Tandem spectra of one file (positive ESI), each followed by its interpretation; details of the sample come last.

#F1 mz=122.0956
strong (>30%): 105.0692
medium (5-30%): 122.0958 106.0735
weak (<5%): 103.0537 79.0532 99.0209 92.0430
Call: Composition C8H12N+; not identified further. Likely class: Benzene and substituted derivatives. RT = 4.4 min.
Peaks: m/z 122.0958 C8H12N+ precursor | m/z 105.0692 C8H9+ | m/z 79.0532 C6H7+

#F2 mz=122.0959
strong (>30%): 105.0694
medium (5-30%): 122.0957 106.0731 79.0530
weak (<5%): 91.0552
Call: Composition C8H12N+; not identified further. RT = 4.3 min.
Peaks: m/z 122.0957 C8H12N+ precursor | m/z 105.0694 C8H9+ | m/z 79.0530 C6H7+

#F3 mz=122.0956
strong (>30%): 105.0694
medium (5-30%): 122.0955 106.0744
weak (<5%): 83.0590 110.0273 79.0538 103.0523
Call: Composition C8H12N+; not identified further. RT = 5.3 min.
Peaks: m/z 122.0955 C8H12N+ precursor | m/z 105.0694 C8H9+

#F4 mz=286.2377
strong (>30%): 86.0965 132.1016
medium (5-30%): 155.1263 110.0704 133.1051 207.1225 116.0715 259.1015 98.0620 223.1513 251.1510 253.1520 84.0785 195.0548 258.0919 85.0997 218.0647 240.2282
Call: Ion C16H32NO3+, likely [M+H]+ of C16H31NO3; structure open. RT = 4.5 min.
Peaks: m/z 132.1016 C6H14NO2+ | m/z 116.0715 C5H10NO2+ | m/z 86.0965 C5H12N+ | m/z 85.0997 C6H13+
Ranked candidates for C16H31NO3 [M+H]+: Leu-C10:0, CCCCCCCCCC(=O)NC(CC(C)C)C(=O)O (0.26) | 2-(decanoylamino)hexanoic acid, CCCCCCCCCC(=O)NC(CCCC)C(=O)O (0.09) | 2-(decanoylamino)-3-methylpentanoic acid, CCCCCCCCCC(=O)NC(C(=O)O)C(C)CC (in silico) (0.04) | something else (0.61)

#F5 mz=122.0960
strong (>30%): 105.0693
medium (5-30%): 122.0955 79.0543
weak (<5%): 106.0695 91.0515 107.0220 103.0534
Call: Composition C8H12N+; not identified further. RT = 5.1 min.
Peaks: m/z 122.0955 C8H12N+ precursor | m/z 105.0693 C8H9+ | m/z 79.0543 C6H7+

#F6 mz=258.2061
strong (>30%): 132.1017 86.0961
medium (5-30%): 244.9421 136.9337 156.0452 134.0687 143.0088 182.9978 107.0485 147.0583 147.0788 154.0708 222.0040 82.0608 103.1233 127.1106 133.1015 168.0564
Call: Ion C14H28NO3+, likely [M+H]+ of C14H27NO3; structure open. RT = 3.8 min.
Peaks: m/z 133.1015 C10H13+ | m/z 132.1017 C6H14NO2+ | m/z 127.1106 C8H15O+ | m/z 107.0485 C7H7O+ | m/z 86.0961 C5H12N+
Ranked candidates for C14H27NO3 [M+H]+: Leu-C8:0, CCCCCCCC(=O)NC(CC(C)C)C(=O)O (0.39) | something else (0.61)

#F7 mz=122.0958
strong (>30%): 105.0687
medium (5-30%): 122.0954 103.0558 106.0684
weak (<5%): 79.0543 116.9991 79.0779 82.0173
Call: Composition C8H12N+; not identified further. RT = 5.3 min.
Peaks: m/z 122.0954 C8H12N+ precursor | m/z 105.0687 C8H9+

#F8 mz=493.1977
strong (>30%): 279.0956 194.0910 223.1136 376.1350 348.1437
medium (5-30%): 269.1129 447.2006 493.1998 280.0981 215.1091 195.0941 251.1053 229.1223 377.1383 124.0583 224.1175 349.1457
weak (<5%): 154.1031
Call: Not annotated. RT = 3.1 min

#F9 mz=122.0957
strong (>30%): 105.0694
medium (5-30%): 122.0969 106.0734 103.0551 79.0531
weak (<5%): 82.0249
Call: Composition C8H12N+; not identified further. RT = 5.3 min.
Peaks: m/z 122.0969 C8H12N+ precursor | m/z 105.0694 C8H9+ | m/z 79.0531 C6H7+

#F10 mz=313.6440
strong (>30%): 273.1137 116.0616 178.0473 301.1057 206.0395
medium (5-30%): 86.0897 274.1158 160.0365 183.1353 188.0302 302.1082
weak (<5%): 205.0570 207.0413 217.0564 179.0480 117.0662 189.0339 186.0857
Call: No annotation. RT = 3.1 min

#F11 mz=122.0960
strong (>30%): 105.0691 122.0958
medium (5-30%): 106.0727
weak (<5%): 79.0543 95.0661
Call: Composition C8H12N+; not identified further. RT = 4.7 min.
Peaks: m/z 122.0958 C8H12N+ precursor | m/z 105.0691 C8H9+

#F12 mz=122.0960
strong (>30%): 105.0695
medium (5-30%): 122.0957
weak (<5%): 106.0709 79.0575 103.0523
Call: Composition C8H12N+; not identified further. RT = 4.8 min.
Peaks: m/z 122.0957 C8H12N+ precursor | m/z 105.0695 C8H9+

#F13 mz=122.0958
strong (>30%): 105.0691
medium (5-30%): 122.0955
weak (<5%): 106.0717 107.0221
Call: Composition C8H12N+; not identified further. RT = 5.3 min.
Peaks: m/z 122.0955 C8H12N+ precursor | m/z 105.0691 C8H9+

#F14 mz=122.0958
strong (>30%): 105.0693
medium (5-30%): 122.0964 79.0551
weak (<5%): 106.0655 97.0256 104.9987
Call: Composition C8H12N+; not identified further. Likely class: Benzene and substituted derivatives. RT = 5.3 min.
Peaks: m/z 122.0964 C8H12N+ precursor | m/z 105.0693 C8H9+ | m/z 79.0551 C6H7+

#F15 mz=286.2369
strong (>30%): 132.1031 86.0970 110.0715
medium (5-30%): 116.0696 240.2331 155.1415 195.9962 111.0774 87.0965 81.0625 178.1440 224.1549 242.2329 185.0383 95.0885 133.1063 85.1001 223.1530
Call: [M+H]+ of C16H31NO3. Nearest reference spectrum Leu-C10:0, CCCCCCCCCC(=O)NC(CC(C)C)C(=O)O; the fit is partial, so an isomer is as likely. RT = 4.5 min.
Peaks: m/z 240.2331 C15H30NO+ | m/z 155.1415 C10H19O+ | m/z 132.1031 C6H14NO2+ | m/z 86.0970 C5H12N+ | m/z 85.1001 C6H13+

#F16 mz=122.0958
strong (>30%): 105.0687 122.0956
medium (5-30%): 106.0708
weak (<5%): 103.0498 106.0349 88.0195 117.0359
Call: Composition C8H12N+; not identified further. RT = 5.1 min.
Peaks: m/z 122.0956 C8H12N+ precursor | m/z 105.0687 C8H9+

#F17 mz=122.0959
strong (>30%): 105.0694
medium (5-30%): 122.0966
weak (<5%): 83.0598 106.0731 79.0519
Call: Composition C8H12N+; not identified further. Likely class: Benzene and substituted derivatives. RT = 5.3 min.
Peaks: m/z 122.0966 C8H12N+ precursor | m/z 105.0694 C8H9+

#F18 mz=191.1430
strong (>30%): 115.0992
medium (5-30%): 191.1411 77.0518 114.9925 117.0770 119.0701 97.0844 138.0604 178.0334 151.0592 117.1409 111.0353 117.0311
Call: Not annotated. RT = 3.1 min

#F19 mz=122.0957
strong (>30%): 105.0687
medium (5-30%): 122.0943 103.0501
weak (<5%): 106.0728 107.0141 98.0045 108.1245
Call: Composition C8H12N+; not identified further. Likely class: Benzene and substituted derivatives. RT = 5.0 min.
Peaks: m/z 105.0687 C8H9+

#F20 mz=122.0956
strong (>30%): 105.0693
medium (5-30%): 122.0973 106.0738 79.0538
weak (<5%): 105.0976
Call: Composition C8H12N+; not identified further. Likely class: Benzene and substituted derivatives. RT = 5.2 min.
Peaks: m/z 122.0973 C8H12N+ precursor | m/z 105.0693 C8H9+ | m/z 79.0538 C6H7+

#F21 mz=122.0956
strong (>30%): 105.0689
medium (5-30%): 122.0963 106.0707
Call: Composition C8H12N+; not identified further. Likely class: Benzene and substituted derivatives. RT = 4.8 min.
Peaks: m/z 122.0963 C8H12N+ precursor | m/z 105.0689 C8H9+

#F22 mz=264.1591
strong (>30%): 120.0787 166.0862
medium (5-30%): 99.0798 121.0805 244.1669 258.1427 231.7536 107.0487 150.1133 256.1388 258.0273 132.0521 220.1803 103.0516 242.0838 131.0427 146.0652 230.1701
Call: Ion C15H22NO3+, likely [M+H]+ of C15H21NO3; structure open. RT = 3.3 min.
Peaks: m/z 166.0862 C9H12NO2+ | m/z 150.1133 C6H16NO3+ | m/z 107.0487 C7H7O+ | m/z 99.0798 C6H11O+
Ranked candidates for C15H21NO3 [M+H]+: Phe-C6:0, CCCCCC(=O)NC(Cc1ccccc1)C(=O)O (0.20) | 2-(4-methylpentanoylamino)-3-phenylpropanoic acid, CC(C)CCC(=O)NC(Cc1ccccc1)C(=O)O (0.11) | something else (0.69)

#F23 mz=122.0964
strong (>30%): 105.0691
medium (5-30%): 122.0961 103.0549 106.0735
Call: Composition C8H12N+; not identified further. Likely class: Benzene and substituted derivatives. RT = 5.4 min.
Peaks: m/z 122.0961 C8H12N+ precursor | m/z 105.0691 C8H9+

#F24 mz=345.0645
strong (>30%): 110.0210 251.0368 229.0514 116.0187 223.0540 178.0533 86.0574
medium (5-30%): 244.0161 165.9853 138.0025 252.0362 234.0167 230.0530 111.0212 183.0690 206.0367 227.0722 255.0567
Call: Unassigned. RT = 2.7 min

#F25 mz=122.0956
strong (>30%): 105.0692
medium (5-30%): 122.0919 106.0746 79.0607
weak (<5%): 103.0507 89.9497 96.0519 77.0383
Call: Composition C8H12N+; not identified further. Likely class: Benzene and substituted derivatives. RT = 5.0 min.
Peaks: m/z 105.0692 C8H9+

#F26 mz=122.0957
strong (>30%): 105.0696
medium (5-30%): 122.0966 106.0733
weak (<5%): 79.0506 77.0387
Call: Composition C8H12N+; not identified further. Likely class: Benzene and substituted derivatives. RT = 4.7 min.
Peaks: m/z 122.0966 C8H12N+ precursor | m/z 105.0696 C8H9+

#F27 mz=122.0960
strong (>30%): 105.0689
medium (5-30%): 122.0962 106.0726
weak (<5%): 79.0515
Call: Composition C8H12N+; not identified further. RT = 5.2 min.
Peaks: m/z 122.0962 C8H12N+ precursor | m/z 105.0689 C8H9+

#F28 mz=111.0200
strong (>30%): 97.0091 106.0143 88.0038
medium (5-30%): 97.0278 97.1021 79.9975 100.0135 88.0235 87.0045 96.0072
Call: Not annotated. RT = 5.0 min

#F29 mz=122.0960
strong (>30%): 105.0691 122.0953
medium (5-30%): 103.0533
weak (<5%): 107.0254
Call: Composition C8H12N+; not identified further. RT = 4.7 min.
Peaks: m/z 122.0953 C8H12N+ precursor | m/z 105.0691 C8H9+

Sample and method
Source given for the study: Escherichia coli
MS platform: maXis 4G
Preparation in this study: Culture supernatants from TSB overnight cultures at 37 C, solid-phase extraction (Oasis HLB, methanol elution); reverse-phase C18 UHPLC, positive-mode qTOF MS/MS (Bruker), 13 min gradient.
Extract: solid-phase extraction, methanol eluate
Medium: tryptic soy broth
Material: culture supernatant
Title: AMG Bloom Attack
MassIVE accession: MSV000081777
